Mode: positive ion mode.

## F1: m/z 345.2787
145.1004 10 C11H13+
159.1157 35 C12H15+
185.1524 2
201.1632 100 C15H21+
201.2348 2
202.1658 9
328.2049 3
345.2803 17 C23H37O2+ precursor
Result: Ion formula C23H37O2+; adduct and structure open. Retention 5.2 min.

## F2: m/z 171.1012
54.9439 8
55.0533 100 C4H7+
55.0806 4
83.0459 15
88.9512 25
127.0546 21
128.0594 8
Result: Ion formula C9H15O3+; adduct and structure open. Retention 3.4 min.
Chance of each structure for C9H14O3 [M+H]+: 4-hydroxybut-2-enyl 2-methylbut-2-enoate, CC=C(C)C(=O)OCC=CCO, p=10%; 3-oxobutyl 2-methylbut-2-enoate, CC=C(C)C(=O)OCCC(C)=O, p=7%; 4-hydroxybut-2-enyl 3-methylbut-2-enoate, CC(C)=CC(=O)OCC=CCO, p=6%; 3-oxobutyl 3-methylbut-2-enoate, CC(=O)CCOC(=O)C=C(C)C, p=3%; not listed, p=74%

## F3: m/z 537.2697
43.0171 77 C2H3O+
43.0537 100 C3H7+
57.0688 28 C4H9+
71.0480 10 C4H7O+
85.1002 14 C6H13+
119.0853 16 C9H11+
125.0601 11 C7H9O2+
143.0846 22 C11H11+
147.0796 27 C10H11O+
160.0872 30 C11H12O+•
161.0952 50 C11H13O+
171.0800 16 C12H11O+
172.0877 14 C12H12O+•
173.0954 14 C12H13O+
174.0665 10
185.0945 17 C13H13O+
188.0820 12 C12H12O2+•
189.0907 71 C12H13O2+
199.0753 18 C13H11O2+
203.1064 14 C13H15O2+
205.0853 13 C12H13O3+
213.0901 24 C14H13O2+
216.0775 13 C13H12O3+•
217.0861 12 C13H13O3+
231.1022 31 C14H15O3+
241.0881 9
249.1104 9 C14H17O4+
251.0915 18 C13H15O5+
Result: Ion C28H41O10+, likely [M+H]+ of C28H40O10; structure open. Retention 3.9 min.

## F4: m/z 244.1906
55.0535 17 C4H7+
57.0337 13 C3H5O+
57.0689 19 C4H9+
81.0695 46 C6H9+
83.0852 32 C6H11+
85.0281 14 C4H5O2+
93.0692 18 C7H9+
97.0651 20 C6H9O+
97.1004 18 C7H13+
99.0821 20
107.0858 32 C8H11+
111.0802 13 C7H11O+
111.1170 10 C8H15+
113.0960 10 C7H13O+
117.0716 15
121.0998 17 C9H13+
123.1148 13
133.1004 10 C10H13+
163.1465 57 C12H19+
181.1595 100 C12H21O+
198.1875 14
199.1662 13
199.1900 9
208.1665 14
209.1606 12
226.1786 21 C13H24NO2+
227.1635 71 C13H23O3+
244.1929 9 C13H26NO3+ precursor
Result: Ion formula C13H26NO3+; adduct and structure open. Retention 5.1 min.
Chance of each structure for C13H25NO3 [M+H]+: 13-amino-13-oxotridecanoic acid, NC(=O)CCCCCCCCCCCC(=O)O (in silico), p=11%; not listed, p=89%

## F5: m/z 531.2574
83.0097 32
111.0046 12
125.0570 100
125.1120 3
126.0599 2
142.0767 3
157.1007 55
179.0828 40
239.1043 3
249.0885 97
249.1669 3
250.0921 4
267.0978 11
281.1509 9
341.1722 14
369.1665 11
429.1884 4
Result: No confident match or formula. Retention 3.0 min.

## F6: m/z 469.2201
84.0513 2
173.0193 4 C8H6NaO3+
191.1034 1
256.1044 1
283.1246 2
298.1150 1
299.0929 2
300.0958 6 C15H17NaO5+•
301.0650 1
301.1059 11
316.0896 2
316.3350 1
317.0989 3
323.1605 1
338.1481 1
352.1613 2
367.1503 1
387.9705 2
423.1775 6 C23H28NaO6+
424.1783 1
428.2222 2
435.3213 1
436.1886 1
437.1927 41 C24H30NaO6+
437.2691 1
438.2033 1
451.2090 5 C25H32NaO6+
469.2189 100 C25H34NaO7+ precursor
Result: Ion C25H34NaO7+, likely [M+Na]+ of C25H34O7; structure open. Retention 3.2 min.
Chance of each structure for C25H34O7 [M+Na]+: Atranone U, COC1(C)OC2C(C)=CCC3=C(C(C)C)C(O)C(=O)OC3(C)CCC(C)=C3OC(=O)C1C32, p=6%; COCOc1cc(O)cc2c1C(=O)OC(C)C(C)C=CC(C)C1OC(C)(C)OC1CC=C2, p=4%; not listed, p=90%

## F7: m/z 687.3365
57.0691 4 C4H9+
81.0678 3
83.0488 4 C5H7O+
99.1143 3
104.1082 3
173.1001 3
205.0865 4 C12H13O3+
237.0873 3 C14H14NaO2+
277.1081 5 C15H17O5+
295.1295 3 C17H20NaO3+
325.1407 2
341.1317 3 C27H17+
351.1914 7 C21H28NaO3+
369.1311 13
387.1408 5
401.1564 4
417.2274 2 C24H33O6+
469.1810 4 C24H30NaO8+
483.1997 3 C25H32NaO8+
527.2614 17
528.2621 2
575.4996 5
587.2813 10
587.8118 2
627.3134 25
646.2584 3
655.2750 6
687.3347 100 C35H52NaO12+ precursor
Result: Ion C35H52NaO12+, likely [M+Na]+ of C35H52O12; structure open. Retention 4.6 min.
Chance of each structure for C35H52O12 [M+Na]+: CC=C(C)C(=O)OC1C(C)=C2C(C1OC(=O)CCCCCCC)C(C)(OC(C)=O)CC(OC(=O)C(C)CC)C1(O)C2OC(=O)C1(C)O, p=9%; CC=C(C)C(=O)OC1C(C)=C2C(C1OC(=O)CCCCC(C)CC)C(C)(OC(C)=O)CC(OC(=O)CCC)C1(O)C2OC(=O)C1(C)O (in silico), p=8%; CC=C(C)C(=O)OC1C(C)=C2C(C1OC(=O)CCCC(C)CC)C(C)(OC(C)=O)CC(OC(=O)C(C)CC)C1(O)C2OC(=O)C1(C)O, p=5%; not listed, p=78%

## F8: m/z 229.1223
81.0687 7 C6H9+
91.0524 3
97.9914 3
98.9760 3
105.0689 3
131.0856 7 C10H11+
132.0874 6
141.0691 24 C11H9+
142.0781 5
145.1010 6 C11H13+
146.1038 6
153.0679 2
155.0842 13 C12H11+
156.0927 18 C12H12+•
159.0796 3
159.1168 2
167.9931 5
168.0927 100 C13H12+•
168.1419 3
168.1743 3
173.1315 7 C13H17+
183.1158 71 C14H15+
Result: Ion formula C15H17O2+; adduct and structure open. Retention 3.9 min.

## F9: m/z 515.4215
43.0531 13 C3H7+
57.0684 49
69.0695 13 C5H9+
71.0857 72 C5H11+
72.0442 73 C3H6NO+
72.0812 3
81.0693 34 C6H9+
85.1030 17
94.0641 23 C6H8N+
95.0855 72 C7H11+
95.1229 3
97.0993 22
103.0536 5 C8H7+
106.0636 15
116.1065 16 C6H14NO+
118.0633 20
120.0816 15 C8H10N+
130.0650 98 C9H8N+
130.1150 4
136.0749 22 C8H10NO+
146.0589 24 C9H8NO+
148.0755 100 C9H10NO+
148.1100 5
148.1416 3
158.0588 19 C10H8NO+
187.1114 5 C13H15O+
264.0464 3
340.3534 27
Result: Ion C32H55N2O3+, likely [M+H]+ of C32H54N2O3; structure open. Retention 6.9 min.

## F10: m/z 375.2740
109.1011 3
121.1008 3
135.1160 2
205.1947 9 C15H25+
215.1792 2
223.2056 9 C15H27O+
233.1893 3
251.2005 4
255.2315 4
269.2107 10 C16H29O3+
283.2271 45 C17H31O3+
325.2375 27 C19H33O4+
343.2481 16 C19H35O5+
357.2635 100 C20H37O5+
358.2656 4
Result: Ion C20H39O6+, likely [M+H]+ of C20H38O6; structure open. Retention 2.9 min.
Chance of each structure for C20H38O6 [M+H]+: COC(=O)CCCCCCCCCCCCCCC(=O)OCC(O)CO (in silico), p=20%; not listed, p=80%

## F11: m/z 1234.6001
83.0475 2
143.0852 6 C11H11+
161.0961 3
217.0878 3
231.1023 3
259.0965 3
277.1049 5 C15H17O5+
319.1554 2
347.1502 7
359.1481 2
359.1835 2
361.1665 3
447.2026 8
449.2182 100
449.2949 4
450.2215 4
509.2389 81
509.3211 2
510.2415 3
549.2688 19
626.3181 74
627.3191 3
Result: Ion C62H92NO24+, likely [2M+NH4]+ of C31H44O12; structure open. This ion alone may not settle the call. Retention 3.2 min.

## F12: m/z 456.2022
53.0376 4 C4H5+
55.0536 100 C4H7+
77.0388 5 C6H5+
83.0485 80 C5H7O+
83.0930 2
84.0509 5
84.9588 3
91.0388 3
91.0531 5 C7H7+
103.0530 3
131.0484 51 C9H7O+
132.0511 4
145.0284 3
177.0508 4
290.1272 5
Result: Ion C25H30NO7+, likely [M+NH4]+ of C25H26O7; structure open. This ion alone may not settle the call. Retention 3.2 min.

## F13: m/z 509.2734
57.0688 13 C4H9+
109.0999 12 C8H13+
133.0845 19 C6H13O3+
143.0852 23 C11H11+
161.0961 57 C11H13O+
173.0971 15
187.0756 31 C12H11O2+
189.0895 57 C12H13O2+
199.0764 34
205.0872 38
213.0890 30 C14H13O2+
217.0844 58 C13H13O3+
218.0871 16
231.1016 28 C14H15O3+
233.0777 15
249.1106 28 C14H17O4+
251.0875 32
259.0967 57 C15H15O4+
259.1277 13
277.1064 100 C15H17O5+
277.1411 26 C16H21O4+
319.1526 33 C18H23O5+
347.1457 35 C19H23O6+
365.1579 72 C19H25O7+
377.1976 14 C21H29O6+
392.1788 13
449.2495 24 C25H37O7+
491.2607 24 C27H39O8+
Result: Ion C27H41O9+, likely [M+H]+ of C27H40O9; structure open. Retention 4.1 min.

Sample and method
Sample origin: Thapsia garganica
Preparation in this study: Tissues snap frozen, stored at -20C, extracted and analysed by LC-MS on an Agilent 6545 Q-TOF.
Project: Thapsia Chemical Defense
Tags: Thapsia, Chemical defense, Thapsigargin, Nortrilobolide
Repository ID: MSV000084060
